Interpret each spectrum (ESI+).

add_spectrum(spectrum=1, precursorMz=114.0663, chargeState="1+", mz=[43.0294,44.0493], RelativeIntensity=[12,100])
Composition C4H8N3O+; not identified further. May be an in-source fragment. Estimated probability 1.00. RT = 2.8 min.
Assigned peaks: m/z 44.0493 C2H6N+

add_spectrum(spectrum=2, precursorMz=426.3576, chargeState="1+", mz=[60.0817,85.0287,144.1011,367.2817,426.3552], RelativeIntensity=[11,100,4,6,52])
Composition C25H48NO4+; not identified further. Estimated probability 1.00. RT = 2.8 min.
Assigned peaks: m/z 60.0817 C3H10N+; m/z 85.0287 C4H5O2+; m/z 367.2817 C22H39O4+; m/z 426.3552 precursor

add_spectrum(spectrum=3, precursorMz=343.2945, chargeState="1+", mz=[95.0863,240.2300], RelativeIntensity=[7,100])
[M+H]+, C19H38N2O3, CCCCCCCCCCCC(=O)NCCC[N+](C)(C)CC(=O)[O-], Lauramidopropyl betaine [level 2] Chain isomers are possible. Class: Organic acids and derivatives > Carboxylic acids and derivatives. RT = 2.8 min.
Assigned peaks: m/z 95.0863 C7H11+; m/z 240.2300 C15H30NO+

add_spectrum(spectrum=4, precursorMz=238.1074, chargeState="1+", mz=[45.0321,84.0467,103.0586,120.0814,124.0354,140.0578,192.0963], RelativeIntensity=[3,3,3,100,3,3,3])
Best structure, with high confidence: N-lactoyl-phenylalanine, CC(O)C(=O)NC(Cc1ccccc1)C(=O)O (C12H15NO4, [M+H]+). Class: Carboxylic acids and derivatives. Estimated probability 0.90. RT = 2.8 min.
Possible structures for C12H15NO4 [M+H]+ (probability): N-lactoyl-phenylalanine, CC(O)C(=O)NC(Cc1ccccc1)C(=O)O, p=90%; not listed, p=10%
Assigned peaks: m/z 120.0814 C8H10N+ phenylalanine immonium

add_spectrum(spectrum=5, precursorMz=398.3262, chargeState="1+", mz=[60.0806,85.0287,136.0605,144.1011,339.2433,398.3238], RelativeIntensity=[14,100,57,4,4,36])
Composition C23H44NO4+; not identified further. Class: Fatty Acyls. Estimated probability 1.00. RT = 2.8 min.
Assigned peaks: m/z 60.0806 C3H10N+; m/z 85.0287 C4H5O2+; m/z 136.0605 C4H10NO4+; m/z 144.1011 C7H14NO2+; m/z 398.3238 precursor

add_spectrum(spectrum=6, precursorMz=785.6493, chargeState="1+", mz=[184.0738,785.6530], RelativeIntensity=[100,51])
Level 3: SM 40:2;O2 | C45H89N2O6P | [M+H]+. RT = 2.9 min.
Assigned peaks: m/z 184.0738 C5H15NO4P+; m/z 785.6530 precursor

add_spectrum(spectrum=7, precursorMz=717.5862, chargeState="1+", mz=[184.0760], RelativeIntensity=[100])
Lipid SM 35:1;O2 (C40H81N2O6P, [M+H]+); chains and positions are not fixed. Estimated probability 0.97. RT = 2.9 min.
Assigned peaks: m/z 184.0760 C12H10NO+

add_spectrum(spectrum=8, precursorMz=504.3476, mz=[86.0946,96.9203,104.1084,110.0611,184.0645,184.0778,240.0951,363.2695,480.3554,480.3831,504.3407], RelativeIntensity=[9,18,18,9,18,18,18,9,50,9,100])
Unassigned. RT = 2.9 min

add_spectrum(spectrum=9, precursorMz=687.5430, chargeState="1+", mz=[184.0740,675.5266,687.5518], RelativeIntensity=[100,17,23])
sphingomyelin; SM 33:2;O2; C38H75N2O6P; [M+H]+. RT = 2.9 min

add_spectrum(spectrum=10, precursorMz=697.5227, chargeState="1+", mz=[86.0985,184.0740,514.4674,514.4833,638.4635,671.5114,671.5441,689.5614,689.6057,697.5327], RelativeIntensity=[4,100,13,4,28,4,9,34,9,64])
Composition C37H75N2NaO6P+; not identified further. This ion alone may not settle the call. Estimated probability 0.97. RT = 2.9 min

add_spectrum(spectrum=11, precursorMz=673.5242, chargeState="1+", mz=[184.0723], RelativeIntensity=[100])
sphingomyelin; SM 32:2;O2; C37H73N2O6P; [M+H]+. RT = 3.0 min.
Assigned peaks: m/z 184.0723 C5H15NO4P+

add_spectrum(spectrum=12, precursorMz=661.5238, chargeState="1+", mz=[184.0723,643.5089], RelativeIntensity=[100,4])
SM 31:1;O2, C36H73N2O6P, [M+H]+; sphingomyelin by its class-specific fragments. RT = 3.0 min.
Assigned peaks: m/z 184.0723 C5H15NO4P+

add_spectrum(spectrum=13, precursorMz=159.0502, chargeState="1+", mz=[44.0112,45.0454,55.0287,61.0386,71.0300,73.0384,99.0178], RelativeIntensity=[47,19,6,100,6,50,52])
Level 3: C4H6N4O3 | [M+H]+ | Allantoin or isomer | NC(=O)NC1NC(=O)NC1=O. RT = 3.0 min.
Assigned peaks: m/z 73.0384 C2H5N2O+; m/z 99.0178 C3H3N2O2+

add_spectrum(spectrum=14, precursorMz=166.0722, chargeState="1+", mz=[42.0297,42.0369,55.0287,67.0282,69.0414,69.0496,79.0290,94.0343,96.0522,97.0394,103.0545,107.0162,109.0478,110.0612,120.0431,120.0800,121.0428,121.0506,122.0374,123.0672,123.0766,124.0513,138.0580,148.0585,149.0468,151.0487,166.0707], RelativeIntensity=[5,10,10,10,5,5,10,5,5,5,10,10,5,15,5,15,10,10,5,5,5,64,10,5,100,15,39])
Composition C6H8N5O+; not identified further. May be an in-source fragment. Estimated probability 0.93. RT = 3.0 min.
Assigned peaks: m/z 55.0287 C2H3N2+; m/z 67.0282 C3H3N2+; m/z 79.0290 C4H3N2+; m/z 97.0394 C4H5N2O+; m/z 121.0506 C5H5N4+; m/z 123.0672 C5H7N4+; m/z 124.0513 C5H6N3O+; m/z 149.0468 C6H5N4O+; m/z 166.0707 precursor

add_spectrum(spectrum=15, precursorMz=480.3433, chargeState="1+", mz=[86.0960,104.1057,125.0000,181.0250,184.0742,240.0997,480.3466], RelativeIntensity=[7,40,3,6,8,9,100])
Composition C24H51NO6P+; not identified further. Class: Glycerophospholipids. Estimated probability 1.00. RT = 3.0 min.
Assigned peaks: m/z 86.0960 C5H12N+; m/z 104.1057 C5H14NO+; m/z 125.0000 C2H6O4P+; m/z 181.0250 C5H10O5P+; m/z 480.3466 precursor

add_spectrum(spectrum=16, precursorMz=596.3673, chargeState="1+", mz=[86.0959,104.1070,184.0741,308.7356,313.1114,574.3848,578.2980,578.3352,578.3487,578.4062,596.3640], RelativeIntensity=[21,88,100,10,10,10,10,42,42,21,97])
Lipid: LPC 24:6 (C32H54NO7P, [M+H]+). RT = 3.0 min.
Assigned peaks: m/z 86.0959 C5H12N+; m/z 104.1070 C5H14NO+; m/z 596.3640 precursor

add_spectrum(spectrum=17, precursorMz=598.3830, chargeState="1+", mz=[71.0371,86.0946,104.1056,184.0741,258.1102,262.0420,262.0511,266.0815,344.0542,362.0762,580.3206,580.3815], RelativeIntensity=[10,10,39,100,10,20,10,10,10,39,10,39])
Lipid: LPC 24:5 (C32H56NO7P, [M+H]+). RT = 3.0 min.
Assigned peaks: m/z 104.1056 C5H14NO+; m/z 266.0815 C16H12NO3+

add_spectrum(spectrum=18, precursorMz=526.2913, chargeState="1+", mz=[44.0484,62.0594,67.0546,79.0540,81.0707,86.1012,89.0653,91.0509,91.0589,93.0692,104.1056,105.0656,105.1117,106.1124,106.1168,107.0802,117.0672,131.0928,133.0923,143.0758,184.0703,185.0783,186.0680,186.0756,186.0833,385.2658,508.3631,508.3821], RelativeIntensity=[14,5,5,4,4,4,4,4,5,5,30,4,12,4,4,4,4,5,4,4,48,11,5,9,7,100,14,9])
Composition C27H45NO7P+; not identified further. Class: Glycerophospholipids. Estimated probability 0.96. RT = 3.1 min.
Assigned peaks: m/z 44.0484 C2H6N+; m/z 62.0594 C2H8NO+; m/z 67.0546 C5H7+; m/z 93.0692 C7H9+; m/z 104.1056 C5H14NO+

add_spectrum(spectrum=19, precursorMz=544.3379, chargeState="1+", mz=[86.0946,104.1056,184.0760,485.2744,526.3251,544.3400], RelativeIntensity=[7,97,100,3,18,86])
Composition C26H52NNaO7P+; not identified further. Class: Glycerophospholipids. This ion alone may not settle the call. Estimated probability 0.98. RT = 3.1 min.
Assigned peaks: m/z 104.1056 C5H14NO+; m/z 184.0760 C12H10NO+; m/z 526.3251 C26H50NNaO6P+; m/z 544.3400 precursor

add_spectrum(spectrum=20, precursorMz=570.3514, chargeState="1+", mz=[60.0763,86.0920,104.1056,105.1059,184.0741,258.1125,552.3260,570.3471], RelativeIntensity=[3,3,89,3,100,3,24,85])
Fragments are those of a lysophosphatidylcholine. Mass fits LPC 22:5, C30H52NO7P, as [M+H]+. RT = 3.1 min.
Assigned peaks: m/z 104.1056 C5H14NO+

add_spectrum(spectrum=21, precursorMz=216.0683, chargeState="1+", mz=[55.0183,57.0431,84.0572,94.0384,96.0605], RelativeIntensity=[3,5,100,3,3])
Composition C9H14NO3S+; not identified further. This ion alone may not settle the call. Estimated probability 0.90. RT = 3.2 min

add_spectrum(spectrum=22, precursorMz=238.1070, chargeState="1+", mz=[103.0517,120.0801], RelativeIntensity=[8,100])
Likely formula C12H15NO4 ([M+H]+, ion C12H16NO4+). Class: Carboxylic acids and derivatives. Estimated probability 0.99. RT = 3.2 min.
Possible structures for C12H15NO4 [M+H]+ (probability): N-lactoyl-phenylalanine, CC(O)C(=O)NC(Cc1ccccc1)C(=O)O, p=6%; 2-[(2S)-2-amino-3-phenylpropanoyl]oxypropanoic acid, CC(OC(=O)C(N)Cc1ccccc1)C(=O)O, p=4%; not listed, p=90%
Assigned peaks: m/z 120.0801 C8H10N+

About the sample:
Sample origin: Homo sapiens
Instrument: ABI Sciex 6600 TripleTOF
Study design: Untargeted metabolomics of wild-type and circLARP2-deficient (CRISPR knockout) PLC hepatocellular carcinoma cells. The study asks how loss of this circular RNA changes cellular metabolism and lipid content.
Genotype: wild type
Strain: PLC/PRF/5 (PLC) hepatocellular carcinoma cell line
Material: Cultured cells
Sample: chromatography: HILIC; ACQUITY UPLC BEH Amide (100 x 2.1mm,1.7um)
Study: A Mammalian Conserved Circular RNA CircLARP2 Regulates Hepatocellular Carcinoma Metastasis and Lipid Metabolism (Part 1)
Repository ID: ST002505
